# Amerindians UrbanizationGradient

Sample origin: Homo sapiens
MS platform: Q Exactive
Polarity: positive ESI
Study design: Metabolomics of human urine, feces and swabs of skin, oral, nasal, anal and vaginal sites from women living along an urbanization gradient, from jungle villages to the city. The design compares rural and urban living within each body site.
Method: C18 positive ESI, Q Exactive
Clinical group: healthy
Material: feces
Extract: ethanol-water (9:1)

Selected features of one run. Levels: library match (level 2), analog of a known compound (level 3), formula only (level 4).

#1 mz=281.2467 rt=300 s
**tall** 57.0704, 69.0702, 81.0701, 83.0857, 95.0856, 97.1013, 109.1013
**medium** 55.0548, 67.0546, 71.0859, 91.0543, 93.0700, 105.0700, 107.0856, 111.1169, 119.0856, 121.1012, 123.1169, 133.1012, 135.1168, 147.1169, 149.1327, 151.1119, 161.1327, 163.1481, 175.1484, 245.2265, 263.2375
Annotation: Fragment formulas: 83.0857 C6H11+, 69.0702 C5H9+. The ion is C18H33O2+. (p = 1.00)

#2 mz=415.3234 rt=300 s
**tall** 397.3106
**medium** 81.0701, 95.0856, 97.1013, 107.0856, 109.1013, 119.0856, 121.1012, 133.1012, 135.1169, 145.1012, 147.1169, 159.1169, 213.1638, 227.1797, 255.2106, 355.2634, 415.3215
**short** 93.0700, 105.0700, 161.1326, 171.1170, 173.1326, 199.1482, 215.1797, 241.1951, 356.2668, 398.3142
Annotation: Fragment formulas: 397.3106 C27H41O2+, 159.1169 C12H15+, 145.1012 C11H13+, 119.0856 C9H11+. The ion is C27H43O3+. (p = 1.00)

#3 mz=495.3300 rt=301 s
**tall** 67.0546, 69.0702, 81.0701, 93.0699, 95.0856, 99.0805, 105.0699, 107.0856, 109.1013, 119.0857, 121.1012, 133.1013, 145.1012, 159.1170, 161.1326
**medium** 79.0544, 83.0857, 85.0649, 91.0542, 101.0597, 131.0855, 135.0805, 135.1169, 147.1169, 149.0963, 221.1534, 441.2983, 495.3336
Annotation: Main product ions: 109.1013 C8H13+, 95.0856 C7H11+, 93.0699 C7H9+, 81.0701 C6H9+. The ion is C28H47O7+. (p = 0.99).
Ranked candidates for C28H46O7 [M+H]+: Pladienolide A, CCC(O)C(C)C1OC1CC(C)C=CC=C(C)C1OC(=O)CC(O)CCC(C)(O)C(O)C=CC1C: 0.10; CCC(O)C(C)C1OC1CC(C)C=CC=CC1OC(=O)C(C)C(O)CCC(C)(O)C(O)C=CC1C: 0.07; CCC(O)C(C)C1OC1CC(C)(O)C=CC=C(C)C1OC(=O)CC(O)CCC(C)(O)CC=CC1C: 0.04; CCC(O)C(C)C1OC1CC(C)C=CC=C(C)C1OC(=O)CC(O)CCC(C)(O)CCC(=O)C1C: 0.03; none of these: 0.76

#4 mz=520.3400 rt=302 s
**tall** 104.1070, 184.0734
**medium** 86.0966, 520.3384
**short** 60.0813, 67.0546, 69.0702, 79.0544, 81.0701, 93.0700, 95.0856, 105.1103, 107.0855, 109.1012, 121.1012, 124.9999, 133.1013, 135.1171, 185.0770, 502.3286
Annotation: Fragment formulas: 184.0734 C5H15NO4P+, 104.1070 C5H14NO+. [M+H]+ of LPC 18:2, C26H50NO7P (rule-based lipid annotation). The chain is known only by its carbons and double bonds.

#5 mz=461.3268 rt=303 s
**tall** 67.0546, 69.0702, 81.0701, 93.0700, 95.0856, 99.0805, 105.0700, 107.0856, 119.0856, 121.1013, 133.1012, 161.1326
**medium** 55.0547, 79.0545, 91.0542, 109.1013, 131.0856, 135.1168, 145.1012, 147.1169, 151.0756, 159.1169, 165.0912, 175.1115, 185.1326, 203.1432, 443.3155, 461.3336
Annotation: The ion is C28H45O5+. (p = 0.96)

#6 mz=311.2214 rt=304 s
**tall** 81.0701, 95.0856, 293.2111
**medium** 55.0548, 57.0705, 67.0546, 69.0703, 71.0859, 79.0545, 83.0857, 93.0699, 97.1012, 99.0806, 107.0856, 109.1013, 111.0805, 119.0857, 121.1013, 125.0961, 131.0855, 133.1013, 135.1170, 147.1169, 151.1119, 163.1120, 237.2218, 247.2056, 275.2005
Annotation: Peaks explained: 293.2111 C18H29O3+, 275.2005 C18H27O2+, 95.0856 C7H11+, 81.0701 C6H9+. The ion is C18H31O4+. (p = 1.00)

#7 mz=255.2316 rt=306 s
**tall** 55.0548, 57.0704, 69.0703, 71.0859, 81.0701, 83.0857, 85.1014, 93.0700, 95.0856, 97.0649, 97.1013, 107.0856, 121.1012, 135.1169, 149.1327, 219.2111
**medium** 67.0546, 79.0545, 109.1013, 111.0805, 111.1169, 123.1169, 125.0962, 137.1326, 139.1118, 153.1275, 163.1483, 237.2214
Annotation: Fragments: 83.0857 C6H11+, 69.0703 C5H9+, 57.0704 C4H9+. The ion is C16H31O2+. Class: Fatty Acyls. (p = 1.00)

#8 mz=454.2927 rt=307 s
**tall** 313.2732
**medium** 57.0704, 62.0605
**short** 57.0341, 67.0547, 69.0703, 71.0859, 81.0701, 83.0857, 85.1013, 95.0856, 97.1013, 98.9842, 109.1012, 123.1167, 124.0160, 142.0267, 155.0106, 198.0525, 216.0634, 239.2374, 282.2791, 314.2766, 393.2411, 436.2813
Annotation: Assigned ions: 313.2732 C19H37O3+, 62.0605 C2H8NO+, 57.0704 C4H9+. [M+H]+ of LPE 16:0, C21H44NO7P (rule-based lipid annotation).

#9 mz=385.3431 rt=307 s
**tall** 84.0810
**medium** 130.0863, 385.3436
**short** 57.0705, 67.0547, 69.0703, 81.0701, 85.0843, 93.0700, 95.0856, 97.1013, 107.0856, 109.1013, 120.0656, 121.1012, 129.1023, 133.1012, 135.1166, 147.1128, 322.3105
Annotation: Fragments: 130.0863 C6H12NO2+, 84.0810 C5H10N+. Likely formula C22H44N2O3 ([M+H]+, ion C22H45N2O3+). (p = 0.98).
Ranked candidates for C22H44N2O3 [M+H]+: 2-amino-6-(hexadecanoylamino)hexanoic acid, CCCCCCCCCCCCCCCC(=O)NCCCCC(N)C(=O)O: 0.18; Lys-C16:0, CCCCCCCCCCCCCCCC(=O)NC(CCCCN)C(=O)O: 0.12; none of these: 0.70

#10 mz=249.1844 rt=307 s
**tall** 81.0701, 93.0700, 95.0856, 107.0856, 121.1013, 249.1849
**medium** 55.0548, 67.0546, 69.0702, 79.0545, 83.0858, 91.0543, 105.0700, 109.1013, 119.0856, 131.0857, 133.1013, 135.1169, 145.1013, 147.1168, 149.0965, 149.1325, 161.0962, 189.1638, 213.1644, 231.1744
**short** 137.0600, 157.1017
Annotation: Fragments: 189.1638 C14H21+, 147.1168 C11H15+, 107.0856 C8H11+, 95.0856 C7H11+, 93.0700 C7H9+, 81.0701 C6H9+. The ion is C16H25O2+. (p = 1.00)

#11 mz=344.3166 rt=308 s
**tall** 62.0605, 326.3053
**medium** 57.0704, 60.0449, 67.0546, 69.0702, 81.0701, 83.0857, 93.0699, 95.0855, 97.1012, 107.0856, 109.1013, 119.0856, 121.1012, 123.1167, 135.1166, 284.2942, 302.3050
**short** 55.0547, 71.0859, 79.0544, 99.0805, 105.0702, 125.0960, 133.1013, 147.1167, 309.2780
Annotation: Fragments: 326.3053 C20H40NO2+, 62.0605 C2H8NO+. Likely formula C20H41NO3 ([M+H]+, ion C20H42NO3+). (p = 0.96).
Ranked candidates for C20H41NO3 [M+H]+: 12-hydroxy-N-(2-hydroxyethyl)octadecanamide, CCCCCCC(O)CCCCCCCCCCC(=O)NCCO: 0.30; 7-hydroxy-N-(2-hydroxyethyl)octadecanamide, CCCCCCCCCCCC(O)CCCCCC(=O)NCCO: 0.11; 10-hydroxy-N-(2-hydroxyethyl)octadecanamide, CCCCCCCCC(O)CCCCCCCCC(=O)NCCO: 0.09; CCCCCCCCCC(O)CCCCCCCC(=O)NCCO (in silico): 0.04; 18-hydroxy-N-(2-hydroxyethyl)octadecanamide, O=C(CCCCCCCCCCCCCCCCCO)NCCO: 0.03; none of these: 0.43

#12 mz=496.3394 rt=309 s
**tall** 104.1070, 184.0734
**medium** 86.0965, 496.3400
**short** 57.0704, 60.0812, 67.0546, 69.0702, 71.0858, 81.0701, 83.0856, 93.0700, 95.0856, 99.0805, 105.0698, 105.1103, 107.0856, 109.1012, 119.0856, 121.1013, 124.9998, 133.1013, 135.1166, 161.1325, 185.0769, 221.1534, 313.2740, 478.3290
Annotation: Fragments are those of a lysophosphatidylcholine. Mass fits LPC 16:0, C24H50NO7P, as [M+H]+.

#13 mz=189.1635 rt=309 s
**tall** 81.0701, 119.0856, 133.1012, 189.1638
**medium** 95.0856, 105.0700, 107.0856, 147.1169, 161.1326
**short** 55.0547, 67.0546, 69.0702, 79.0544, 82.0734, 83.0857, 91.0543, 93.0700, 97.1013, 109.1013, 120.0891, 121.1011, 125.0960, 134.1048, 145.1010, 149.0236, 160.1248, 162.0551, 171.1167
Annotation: Main product ions: 119.0856 C9H11+, 81.0701 C6H9+. The ion is C14H21+. (p = 1.00)

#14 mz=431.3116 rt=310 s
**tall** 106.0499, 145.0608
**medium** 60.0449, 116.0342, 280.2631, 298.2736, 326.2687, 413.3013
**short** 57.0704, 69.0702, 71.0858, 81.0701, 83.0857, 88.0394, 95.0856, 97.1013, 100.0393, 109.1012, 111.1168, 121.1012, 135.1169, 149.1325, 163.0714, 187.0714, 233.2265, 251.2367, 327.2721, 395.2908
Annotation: Assigned ions: 326.2687 C19H36NO3+, 145.0608 C5H9N2O3+, 106.0499 C3H8NO3+. Likely formula C22H42N2O6 ([M+H]+, ion C22H43N2O6+). (p = 0.99).
Ranked candidates for C22H42N2O6 [M+H]+: N-3-hydroxy-13-methyl-hexadecanoyl glycyl-serine, CC(C)CCCCCCCCCCCC(O)CC(=O)NCC(=O)NC(CO)C(=O)O: 0.30; CCCCCCCCCCCCCCC(O)CC(=O)NCC(=O)NC(CO)C(=O)O (in silico): 0.03; CCCC(C)CCCCCCCCCC(O)CC(=O)NCC(=O)NC(CO)C(=O)O: 0.03; none of these: 0.64

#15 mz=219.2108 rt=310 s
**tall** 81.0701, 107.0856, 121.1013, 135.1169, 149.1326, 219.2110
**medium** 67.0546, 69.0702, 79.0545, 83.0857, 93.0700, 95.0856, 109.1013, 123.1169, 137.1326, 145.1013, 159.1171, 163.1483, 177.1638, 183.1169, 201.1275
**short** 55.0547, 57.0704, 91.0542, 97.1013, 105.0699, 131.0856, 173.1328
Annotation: Main product ions: 149.1326 C11H17+, 107.0856 C8H11+, 81.0701 C6H9+. The ion is C16H27+. (p = 1.00)

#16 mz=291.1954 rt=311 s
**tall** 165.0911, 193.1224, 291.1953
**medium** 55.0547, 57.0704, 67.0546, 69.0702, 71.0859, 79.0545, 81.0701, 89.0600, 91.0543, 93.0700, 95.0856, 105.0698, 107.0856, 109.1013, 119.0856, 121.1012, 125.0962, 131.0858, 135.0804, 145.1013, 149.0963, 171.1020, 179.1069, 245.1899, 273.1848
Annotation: Main product ions: 193.1224 C12H17O2+, 165.0911 C10H13O2+, 93.0700 C7H9+, 67.0546 C5H7+. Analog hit: FA 18:3;O | [M+H-H2O]+ | delta +13.9793 | +O -H2. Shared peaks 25, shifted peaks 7. Ion formula C18H27O3+. The scaffold is a hypothesis.

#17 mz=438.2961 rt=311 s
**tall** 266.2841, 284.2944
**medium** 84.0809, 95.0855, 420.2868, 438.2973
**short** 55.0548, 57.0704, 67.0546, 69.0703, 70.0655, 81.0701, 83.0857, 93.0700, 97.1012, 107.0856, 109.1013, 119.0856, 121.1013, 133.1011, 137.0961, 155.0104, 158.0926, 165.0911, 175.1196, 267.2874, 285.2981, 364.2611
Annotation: The precursor loses H2O (water) to 420.2868. Level 3: C21H44NO6P | [M+H]+ | LPE O-16:1 or isomer.

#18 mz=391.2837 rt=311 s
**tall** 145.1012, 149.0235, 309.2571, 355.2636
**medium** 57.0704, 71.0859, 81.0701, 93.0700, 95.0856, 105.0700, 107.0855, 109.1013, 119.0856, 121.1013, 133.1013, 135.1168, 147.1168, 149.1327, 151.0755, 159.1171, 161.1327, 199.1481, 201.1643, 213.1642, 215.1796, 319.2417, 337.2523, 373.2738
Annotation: Fragment formulas: 373.2738 C24H37O3+, 355.2636 C24H35O2+, 337.2523 C24H33O+, 309.2571 C23H33+, 149.0235 C8H5O3+, 145.1012 C11H13+. The ion is C24H39O4+. (p = 1.00)

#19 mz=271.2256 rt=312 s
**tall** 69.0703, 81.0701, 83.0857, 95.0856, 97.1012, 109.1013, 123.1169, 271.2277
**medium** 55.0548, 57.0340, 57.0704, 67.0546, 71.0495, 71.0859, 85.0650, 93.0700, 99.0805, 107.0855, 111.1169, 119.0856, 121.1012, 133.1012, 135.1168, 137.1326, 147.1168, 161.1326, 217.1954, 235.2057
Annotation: Fragment formulas: 109.1013 C8H13+, 95.0856 C7H11+, 81.0701 C6H9+, 69.0703 C5H9+. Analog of FA 18:2;O; mass difference -26.0157, -C2H2. (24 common, 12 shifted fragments) Formula C16H30O3, [M+H]+. Likely change: C2H2 fewer. The scaffold is a hypothesis.

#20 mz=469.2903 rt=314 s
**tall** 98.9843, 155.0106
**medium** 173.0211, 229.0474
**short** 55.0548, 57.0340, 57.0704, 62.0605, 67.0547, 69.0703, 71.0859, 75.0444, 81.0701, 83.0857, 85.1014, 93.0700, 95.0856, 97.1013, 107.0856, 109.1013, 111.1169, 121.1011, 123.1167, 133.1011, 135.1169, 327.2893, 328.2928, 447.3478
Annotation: Assigned ions: 229.0474 C6H14O7P+, 173.0211 C3H10O6P+, 155.0106 C3H8O5P+, 98.9843 H4O4P+. [M+H]+ of LPG O-16:1, C22H45O8P. (p = 0.92)

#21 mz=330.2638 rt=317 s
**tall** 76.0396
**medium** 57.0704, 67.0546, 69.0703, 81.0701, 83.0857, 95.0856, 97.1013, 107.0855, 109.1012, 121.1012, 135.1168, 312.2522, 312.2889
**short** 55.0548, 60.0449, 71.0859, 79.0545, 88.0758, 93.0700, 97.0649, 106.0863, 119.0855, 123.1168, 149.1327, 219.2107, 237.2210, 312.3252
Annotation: Main product ions: 95.0856 C7H11+, 81.0701 C6H9+, 76.0396 C2H6NO2+. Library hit: 3-hydroxyhexadecanoyl glycine; C18H35NO4; [M+H]+; C(CCCCCCCCCCC)CC(O)CC(=O)NCC(=O)O. The spectrum does not place double bonds or branches.

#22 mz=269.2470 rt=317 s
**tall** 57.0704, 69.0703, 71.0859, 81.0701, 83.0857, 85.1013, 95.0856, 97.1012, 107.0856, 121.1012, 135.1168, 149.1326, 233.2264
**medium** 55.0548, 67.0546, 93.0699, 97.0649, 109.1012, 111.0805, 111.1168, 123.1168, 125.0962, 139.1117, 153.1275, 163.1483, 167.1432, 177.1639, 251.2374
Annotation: Peaks explained: 97.1012 C7H13+, 83.0857 C6H11+, 81.0701 C6H9+, 71.0859 C5H11+, 69.0703 C5H9+, 57.0704 C4H9+. The ion is C17H33O2+. (p = 1.00).
Ranked candidates for C17H34O3 [M+H-H2O]+: methyl 7-hydroxyhexadecanoate, CCCCCCCCCC(O)CCCCCC(=O)OC: 0.07; methyl 10-hydroxyhexadecanoate, CCCCCCC(O)CCCCCCCCC(=O)OC: 0.07; methyl 8-hydroxyhexadecanoate, CCCCCCCCC(O)CCCCCCC(=O)OC: 0.06; methyl 6-hydroxyhexadecanoate, CCCCCCCCCCC(O)CCCCC(=O)OC: 0.05; methyl 9-hydroxyhexadecanoate, CCCCCCCC(O)CCCCCCCC(=O)OC: 0.03; none of these: 0.72
